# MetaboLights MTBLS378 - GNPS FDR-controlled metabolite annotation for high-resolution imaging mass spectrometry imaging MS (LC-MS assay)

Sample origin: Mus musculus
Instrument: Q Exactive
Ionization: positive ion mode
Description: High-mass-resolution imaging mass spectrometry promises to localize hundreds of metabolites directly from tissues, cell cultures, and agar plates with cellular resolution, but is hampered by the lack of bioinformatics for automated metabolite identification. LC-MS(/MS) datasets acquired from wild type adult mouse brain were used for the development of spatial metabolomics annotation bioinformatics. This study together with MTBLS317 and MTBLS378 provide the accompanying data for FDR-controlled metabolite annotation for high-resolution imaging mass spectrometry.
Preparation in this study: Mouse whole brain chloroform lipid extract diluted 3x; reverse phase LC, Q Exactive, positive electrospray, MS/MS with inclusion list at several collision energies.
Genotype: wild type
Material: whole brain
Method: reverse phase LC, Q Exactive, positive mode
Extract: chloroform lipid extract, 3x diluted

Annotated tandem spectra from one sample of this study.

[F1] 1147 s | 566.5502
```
57.0242 4%
252.2692 11% [C17H34N+]
264.2683 100%
282.2821 8%
548.5406 89% [C36H70NO2+ (loss of H2O)]
566.5533 7% [precursor]
```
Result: Fragments are those of a ceramide. Mass fits Cer 18:1;O2/18:0, C36H71NO3, as [M+H]+. Double-bond positions are not determined.

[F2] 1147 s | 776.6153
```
67.0550 4% [C5H7+]
86.0970 12% [C5H12N+]
125.0000 5% [C2H6O4P+]
184.0735 100%
385.2736 6% [C18H42O6P+]
392.2922 7%
776.6225 33% [precursor]
```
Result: [M+H]+ of PC 35:0, C43H86NO8P (rule-based lipid annotation). Sum composition; the individual chains are not resolved.

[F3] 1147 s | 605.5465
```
55.0551 6% [C4H7+]
57.0708 15% [C4H9+]
67.0550 9% [C5H7+]
69.0707 13% [C5H9+]
71.0863 12% [C5H11+]
81.0705 14% [C6H9+]
83.0862 11% [C6H11+]
85.1018 7% [C6H13+]
93.0705 3% [C7H9+]
95.0860 19% [C7H11+]
97.1017 8% [C7H13+]
107.0858 2% [C8H11+]
109.1016 9% [C8H13+]
111.1173 3% [C8H15+]
121.1014 5% [C9H13+]
123.1171 3% [C9H15+]
135.1169 3% [C10H15+]
605.5502 100% [precursor]
```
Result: Ion C39H73O4+, likely [M+H-H2O]+ of C39H74O5; structure open. Class: Glycerolipids. (p = 0.95)

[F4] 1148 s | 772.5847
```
55.0551 13% [C4H7+]
57.0708 11% [C4H9+]
67.0550 22% [C5H7+]
69.0707 34% [C5H9+]
81.0705 34% [C6H9+]
83.0862 32% [C6H11+]
95.0860 40% [C7H11+]
97.1017 25% [C7H13+]
109.1015 22% [C8H13+]
111.1172 9% [C8H15+]
121.1014 14% [C9H13+]
135.1169 12% [C10H15+]
252.2684 10%
264.2686 47% [C18H34N+]
265.2724 31%
593.5695 14% [C42H73O+ (loss of CH10NO7P)]
632.5694 100%
755.6225 39%
```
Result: Lipid PE 38:2 (C43H82NO8P, [M+H]+); chains and positions are not fixed. (p = 0.91)

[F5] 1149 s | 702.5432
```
57.0708 12% [C4H9+]
67.0551 10% [C5H7+]
69.0706 16% [C5H9+]
71.0863 9% [C5H11+]
81.0706 14% [C6H9+]
83.0862 16% [C6H11+]
95.0860 19% [C7H11+]
97.1018 15% [C7H13+]
109.1016 10% [C8H13+]
121.1018 13% [C9H13+]
135.1170 11% [C10H15+]
266.2861 9% [C18H36N+]
313.2734 24%
339.2893 56% [C21H39O3+]
364.2606 40%
390.2781 19% [C20H41NO4P+]
561.5249 20% [C37H69O3+ (loss of C2H8NO4P)]
702.5436 100% [precursor]
```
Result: Ion C39H77NO7P+, likely [M+H]+ of C39H76NO7P; structure open. Class: Glycerophospholipids. (p = 0.94)

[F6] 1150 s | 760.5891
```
86.0970 12% [C5H12N+]
124.9999 6% [C2H6O4P+]
184.0734 100%
185.0769 9%
```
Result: Ion C42H83NO8P+, likely [M+H]+ of C42H82NO8P; structure open. Class: Glycerophospholipids. (p = 0.93)

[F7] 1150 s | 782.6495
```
67.0550 5% [C5H7+]
81.0706 6% [C6H9+]
86.0970 5%
95.0861 6% [C7H11+]
184.0734 34%
252.2686 12% [C17H34N+]
253.2719 11%
264.2686 100% [C18H34N+]
265.2720 100%
266.2754 32%
282.2790 11%
283.2826 11%
339.2896 6% [C21H39O3+]
603.5901 9% [C44H75+ (loss of C2H13NO8)]
604.5933 28%
622.6041 9%
643.5679 5%
766.6469 82%
```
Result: hexosylceramide; HexCer 18:1;O2/22:1; C46H87NO8; [M+H]+. Double-bond positions are not determined.

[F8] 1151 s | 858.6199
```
67.0540 10% [C5H7+]
69.0696 17% [C5H9+]
70.9325 6%
81.0694 16% [C6H9+]
83.0850 17% [C6H11+]
95.0848 19%
97.1005 16%
107.0846 4%
109.1002 13%
111.1171 7% [C8H15+]
121.1013 7% [C9H13+]
123.1169 5% [C9H15+]
135.1168 8% [C10H15+]
352.2826 5%
673.6133 100% [C44H81O4+ (loss of C3H8NO6P)]
858.6233 39% [precursor]
```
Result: Fragments are those of a phosphatidylserine. Mass fits PS 41:2, C47H88NO10P, as [M+H]+. Only the total of carbons and double bonds is known.

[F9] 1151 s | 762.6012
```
86.0970 12% [C5H12N+]
125.0000 5% [C2H6O4P+]
184.0735 100%
762.6009 36% [precursor]
```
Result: PC 34:0, C42H84NO8P, [M+H]+; phosphatidylcholine by its class-specific fragments.

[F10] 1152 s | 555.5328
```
57.0343 5% [C3H5O+]
57.0709 30% [C4H9+]
71.0864 27% [C5H11+]
81.0705 4% [C6H9+]
85.1017 26% [C6H13+]
95.0862 7% [C7H11+]
313.2739 100% [C19H37O3+]
436.3452 5%
537.5242 92% [C35H69O3+ (loss of H2O)]
```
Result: The ion is C35H71O4+. Class: Glycerolipids. (p = 1.00)

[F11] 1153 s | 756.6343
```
95.0860 4% [C7H11+]
252.2685 12%
264.2686 100% [C18H34N+]
282.2791 11%
292.2997 5%
576.5712 18%
594.5820 7% [C38H76NO3+ (loss of C6H10O5)]
738.6244 39% [C44H84NO7+ (loss of H2O)]
```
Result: Head-group and chain ions give hexosylceramide: HexCer 18:1;O2/20:0, C44H85NO8, [M+H]+. Double-bond positions are not determined.

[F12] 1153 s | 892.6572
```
252.2683 12%
264.2686 100% [C18H34N+]
282.2790 11%
632.6338 8%
650.6445 4% [C42H84NO3+]
794.6868 49% [C48H92NO7+ (loss of H2O4S)]
812.6968 10%
```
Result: Ion C48H94NO11S+, likely [M+H]+ of C48H93NO11S; structure open. Class: Sphingolipids. (p = 0.95)
